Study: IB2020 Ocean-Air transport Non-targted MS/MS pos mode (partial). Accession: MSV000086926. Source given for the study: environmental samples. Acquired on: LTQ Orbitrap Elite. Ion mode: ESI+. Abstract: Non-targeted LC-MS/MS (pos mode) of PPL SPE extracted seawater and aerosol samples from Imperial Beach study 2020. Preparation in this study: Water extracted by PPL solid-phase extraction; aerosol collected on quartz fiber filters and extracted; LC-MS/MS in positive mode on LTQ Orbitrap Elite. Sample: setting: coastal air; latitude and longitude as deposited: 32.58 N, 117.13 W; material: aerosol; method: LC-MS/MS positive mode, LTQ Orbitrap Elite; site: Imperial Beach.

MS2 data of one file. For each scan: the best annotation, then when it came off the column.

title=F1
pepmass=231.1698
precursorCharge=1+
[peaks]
> 86.0960   135 <C5H12N+>
> 87.0799   16
> 104.1065   30
> 111.0434   25
> 128.0701   91 <C6H10NO2+>
> 140.0703   19
> 168.1380   29
> 186.1484   47 <C10H20NO2+ loss of CH3NO>
> 196.1326   294 <C11H18NO2+ loss of H2O + NH3>
> 203.0331   10
> 213.1596   11
> 214.1431   1000 <C11H20NO3+ loss of NH3>
> 231.1691   126 <C11H23N2O3+ precursor>
Call: Likely formula C11H22N2O3 ([M+H]+, ion C11H23N2O3+). Estimated probability 0.72. Elutes at 1.9 min.
Structure candidates for C11H22N2O3 [M+H]+, most likely first: NC(=O)CCCCC(=O)NCCCCCO (in silico) (0.14); something else (0.86)

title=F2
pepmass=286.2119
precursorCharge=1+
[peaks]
> 62.9318   27
> 83.0856   28
> 100.1119   68 <C6H14N+>
> 106.0523   17
> 114.0917   30
> 123.1161   29
> 128.0702   47 <C6H10NO2+>
> 128.1065   157 <C7H14NO+>
> 142.0858   214 <C7H12NO2+>
> 142.1221   1000 <C8H16NO+>
> 145.1339   44 <C7H17N2O+>
> 159.1485   170 <C8H19N2O+>
> 196.1327   108 <C11H18NO2+ loss of C3H10N2O>
> 208.0307   18
> 210.1479   201 <C12H20NO2+ loss of C2H8N2O>
> 226.1608   19
> 226.1811   33
> 227.1742   31
> 228.1585   237 <C12H22NO3+ loss of C2H6N2>
> 237.1621   27
> 244.1737   30
> 254.1390   54
> 254.1765   27
> 255.1698   211 <C13H23N2O3+ loss of CH5N>
> 258.2180   19
> 268.1536   24
> 268.1988   48
> 269.1850   839 <C14H25N2O3+ loss of NH3>
Call: Likely formula C14H27N3O3 ([M+H]+, ion C14H28N3O3+). Estimated probability 0.80. Elutes at 2.9 min.
Structure candidates for C14H27N3O3 [M+H]+, most likely first: CC(=O)NCCCCCCNC(=O)CCCCC(N)=O (in silico) (0.19); something else (0.81)

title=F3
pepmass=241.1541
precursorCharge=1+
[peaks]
> 85.0643   32 <C5H9O+>
> 96.0803   180 <C6H10N+>
> 97.0644   25 <C6H9O+>
> 113.1069   29 <C6H13N2+>
> 114.0909   98 <C6H12NO+>
> 124.0757   5
> 128.0698   16 <C6H10NO2+>
> 181.0866   5
> 205.1336   30 <C12H17N2O+ loss of 2 H2O>
> 206.1178   13 <C12H16NO2+ loss of H2O + NH3>
> 213.0905   5
> 223.1120   8
> 223.1436   278 <C12H19N2O2+ loss of H2O>
> 224.1277   79 <C12H18NO3+ loss of NH3>
> 241.1541   1000 <C12H21N2O3+ precursor>
Call: The ion is C12H21N2O3+. Estimated probability 1.00. Elutes at 0.7 min.

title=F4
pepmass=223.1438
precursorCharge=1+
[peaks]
> 96.0803   894 <C6H10N+>
> 109.0645   13
> 120.0803   48 <C8H10N+>
> 121.1009   9
> 137.0963   10
> 149.0959   14
> 162.0545   23
> 163.0746   31
> 163.1113   9
> 177.0543   28
> 177.0886   13
> 177.1267   16
> 188.1055   12
> 194.1165   17
> 205.0849   9
> 205.1216   25
> 205.1580   14
> 206.1167   88 <C12H16NO2+ loss of NH3>
> 223.1443   1000 <C12H19N2O2+ precursor>
Call: The ion is C12H19N2O2+. Estimated probability 0.98. Elutes at 1.6 min.

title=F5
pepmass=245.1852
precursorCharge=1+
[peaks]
> 100.0747   8
> 100.1116   200 <C6H14N+>
> 114.0906   7
> 117.1381   35 <C6H17N2+>
> 141.9642   6
> 203.1052   6
> 209.1641   121 <C12H21N2O+ loss of 2 H2O>
> 210.1479   29 <C12H20NO2+ loss of H2O + NH3>
> 227.1055   8
> 227.1423   7
> 227.1746   104 <C12H23N2O2+ loss of H2O>
> 228.1592   20 <C12H22NO3+ loss of NH3>
> 245.1852   1000 <C12H25N2O3+ precursor>
Call: Likely formula C12H24N2O3 ([M+H]+, ion C12H25N2O3+). Estimated probability 0.97. Elutes at 0.8 min.
Structure candidates for C12H24N2O3 [M+H]+, most likely first: 6-(6-aminohexylamino)-6-oxohexanoic acid, NCCCCCCNC(=O)CCCCC(=O)O (in silico) (0.22); something else (0.78)

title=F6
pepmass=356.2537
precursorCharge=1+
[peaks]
> 114.0910   57 <C6H12NO+>
> 207.1490   35
> 208.1328   17
> 215.1745   14
> 225.1594   34
> 226.1434   42 <C12H20NO3+>
> 227.1749   30
> 228.1591   18
> 243.1699   143 <C12H23N2O3+>
> 309.2169   11
> 320.2327   356 <C18H30N3O2+ loss of 2 H2O>
> 327.2270   11
> 338.2432   979 <C18H32N3O3+ loss of H2O>
> 339.2271   101 <C18H31N2O4+ loss of NH3>
> 356.2536   1000 <C18H34N3O4+ precursor>
Call: Likely formula C18H33N3O4 ([M+H]+, ion C18H34N3O4+). Estimated probability 0.73. Elutes at 2.8 min.

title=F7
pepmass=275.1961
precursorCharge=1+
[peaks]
> 100.1118   19 <C6H14N+>
> 117.1384   11 <C6H17N2+>
> 127.1227   141 <C7H15N2+>
> 141.1383   8
> 156.0654   7
> 197.1647   17 <C11H21N2O+ loss of C2H6O3>
> 208.1326   7
> 225.1596   13 <C12H21N2O2+ loss of CH6O2>
> 226.1432   27 <C12H20NO3+ loss of CH7NO>
> 229.1902   6
> 240.1594   5
> 243.1699   229 <C12H23N2O3+ loss of CH4O>
> 257.1855   65 <C13H25N2O3+ loss of H2O>
> 258.1694   6
> 275.1960   1000 <C13H27N2O4+ precursor>
Call: Likely formula C13H26N2O4 ([M+H]+, ion C13H27N2O4+). Estimated probability 0.89. Elutes at 2.3 min.
